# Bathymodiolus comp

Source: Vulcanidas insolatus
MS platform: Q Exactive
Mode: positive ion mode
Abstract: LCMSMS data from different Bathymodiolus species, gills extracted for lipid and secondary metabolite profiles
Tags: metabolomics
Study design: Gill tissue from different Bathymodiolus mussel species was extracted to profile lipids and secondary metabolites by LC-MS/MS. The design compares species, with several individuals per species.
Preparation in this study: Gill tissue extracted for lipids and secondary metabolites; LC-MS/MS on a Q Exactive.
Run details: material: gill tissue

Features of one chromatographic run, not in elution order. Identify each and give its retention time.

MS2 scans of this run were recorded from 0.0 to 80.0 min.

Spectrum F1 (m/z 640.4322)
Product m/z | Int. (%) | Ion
67.055 | 21 | C5H7+
81.071 | 25 | C6H9+
86.097 | 22 | C5H12N+
90.977 | 22 | 
95.086 | 42 | C7H11+
101.060 | 22 | C5H9O2+
120.966 | 83 | 
164.008 | 100 | C2H8NNaO4P+
359.157 | 31 | 
477.433 | 21 | C31H57O3+
-> Likely formula C33H64NO7P ([M+Na]+, ion C33H64NNaO7P+). Likely class: Glycerophospholipids. Eluted at 58.8 min.

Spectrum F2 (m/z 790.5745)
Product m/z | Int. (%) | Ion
69.071 | 3 | 
83.086 | 3 | 
86.097 | 19 | C5H12N+
146.982 | 12 | 
184.073 | 100 | C5H15NO4P+
476.314 | 6 | C24H47NO6P+
-> Lipid PC O-38:7 (C46H80NO7P, [M+H]+); chains and positions are not fixed. Eluted at 64.8 min.

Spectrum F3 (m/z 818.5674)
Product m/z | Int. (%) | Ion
57.071 | 7 | C4H9+
69.071 | 10 | C5H9+
83.086 | 11 | C6H11+
86.097 | 58 | C5H12N+
97.102 | 8 | C7H13+
146.982 | 100 | C2H5NaO4P+
184.073 | 33 | 
613.518 | 10 | C38H70NaO4+
635.501 | 57 | 
636.505 | 10 | 
-> Likely formula C45H82NO8P ([M+Na]+, ion C45H82NNaO8P+). Likely class: Glycerophospholipids. Eluted at 68.3 min.

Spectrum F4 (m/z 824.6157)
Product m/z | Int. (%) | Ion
59.050 | 4 | 
86.097 | 30 | C5H12N+
104.107 | 4 | C5H14NO+
125.000 | 4 | C2H6O4P+
146.982 | 11 | 
162.956 | 7 | 
184.073 | 100 | C5H15NO4P+
185.077 | 3 | 
530.361 | 6 | C28H53NO6P+
641.547 | 5 | 
-> Likely formula C47H86NO8P ([M+H]+, ion C47H87NO8P+). Eluted at 69.9 min.

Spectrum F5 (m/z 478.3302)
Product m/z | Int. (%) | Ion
57.071 | 2 | 
86.097 | 61 | C5H12N+
87.100 | 3 | 
125.000 | 9 | C2H6O4P+
163.015 | 15 | C5H8O4P+
181.026 | 6 | C5H10O5P+
184.073 | 4 | C5H15NO4P+
419.255 | 25 | 
420.259 | 3 | 
478.329 | 100 | C24H49NO6P+ (precursor)
-> Lipid LPC 16:0 (C24H50NO7P, [M+H-H2O]+); chains and positions are not fixed. Eluted at 58.7 min.

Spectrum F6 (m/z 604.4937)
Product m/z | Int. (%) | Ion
69.070 | 18 | C5H9+
81.070 | 22 | C6H9+
83.086 | 21 | C6H11+
86.097 | 17 | 
90.977 | 19 | 
93.070 | 10 | C7H9+
95.086 | 20 | C7H11+
97.102 | 15 | C7H13+
109.101 | 18 | C8H13+
311.258 | 100 | C19H35O3+
-> Likely formula C37H62O5 ([M+NH4]+, ion C37H66NO5+). Eluted at 61.9 min.

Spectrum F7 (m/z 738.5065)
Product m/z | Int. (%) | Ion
67.055 | 45 | C5H7+
81.070 | 60 | C6H9+
83.086 | 51 | C6H11+
86.097 | 45 | C5H12N+
95.086 | 56 | C7H11+
146.982 | 59 | 
184.073 | 100 | C5H15NO4P+
339.289 | 85 | C21H39O3+
597.489 | 43 | C39H65O4+
738.507 | 86 | C41H73NO8P+ (precursor)
-> The ion is C41H73NO8P+. Eluted at 66.0 min.

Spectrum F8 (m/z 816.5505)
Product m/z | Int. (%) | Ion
81.070 | 7 | C6H9+
86.097 | 67 | C5H12N+
95.086 | 8 | C7H11+
146.982 | 100 | C2H5NaO4P+
184.073 | 8 | 
476.314 | 14 | 
478.331 | 9 | 
611.502 | 7 | 
633.485 | 83 | C33H71NaO7P+
634.489 | 15 | 
-> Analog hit: PC 36:4 | [M+Na]+ | delta +12.0000 | +C. Formula C45H80NO8P, [M+Na]+. The link is tentative. Eluted at 64.9 min.

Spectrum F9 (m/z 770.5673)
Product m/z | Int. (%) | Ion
86.097 | 14 | C5H12N+
184.073 | 100 | C5H15NO4P+
185.077 | 8 | 
476.313 | 3 | 
587.501 | 11 | 
-> Likely formula C43H80NO8P ([M+H]+, ion C43H81NO8P+). Eluted at 64.8 min.

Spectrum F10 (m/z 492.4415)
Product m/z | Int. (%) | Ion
57.071 | 22 | C4H9+
71.086 | 17 | C5H11+
86.097 | 100 | 
95.086 | 18 | C7H11+
107.050 | 90 | C7H7O+
149.060 | 63 | C9H9O2+
163.016 | 17 | 
338.802 | 16 | 
413.323 | 27 | 
433.272 | 25 | 
-> The ion is C31H58NO3+. Eluted at 63.3 min.

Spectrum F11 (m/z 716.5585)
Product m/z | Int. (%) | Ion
59.050 | 10 | C3H7O+
86.097 | 6 | C5H12N+
101.060 | 4 | C5H9O2+
168.078 | 22 | C5H15NO3P+
184.073 | 100 | C5H15NO4P+
-> ether phosphatidylcholine; PC O-32:2; C40H78NO7P; [M+H]+. Eluted at 66.9 min.

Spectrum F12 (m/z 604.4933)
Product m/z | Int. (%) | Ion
67.055 | 25 | C5H7+
69.071 | 35 | C5H9+
81.070 | 27 | C6H9+
86.097 | 26 | 
90.977 | 31 | 
95.086 | 26 | C7H11+
121.101 | 28 | C9H13+
175.148 | 30 | C13H19+
241.195 | 26 | 
311.258 | 100 | C19H35O3+
-> The ion is C37H66NO5+. Likely class: Glycerolipids. Eluted at 62.3 min.

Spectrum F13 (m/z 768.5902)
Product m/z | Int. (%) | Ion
86.097 | 12 | C5H12N+
146.982 | 27 | 
184.073 | 100 | C5H15NO4P+
563.503 | 7 | 
585.485 | 8 | 
-> The ion is C44H83NO7P+. Likely class: Glycerophospholipids. Eluted at 67.1 min.

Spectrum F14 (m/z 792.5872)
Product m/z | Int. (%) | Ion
57.071 | 19 | C4H9+
69.071 | 32 | C5H9+
83.086 | 36 | C6H11+
86.097 | 62 | C5H12N+
97.102 | 33 | C7H13+
146.982 | 100 | C2H5NaO4P+
184.073 | 22 | 
587.540 | 21 | 
609.521 | 33 | 
733.513 | 21 | 
-> Formula C44H84NO7P ([M+Na]+), rings plus double bonds: 4. No structure assigned. Eluted at 69.3 min.
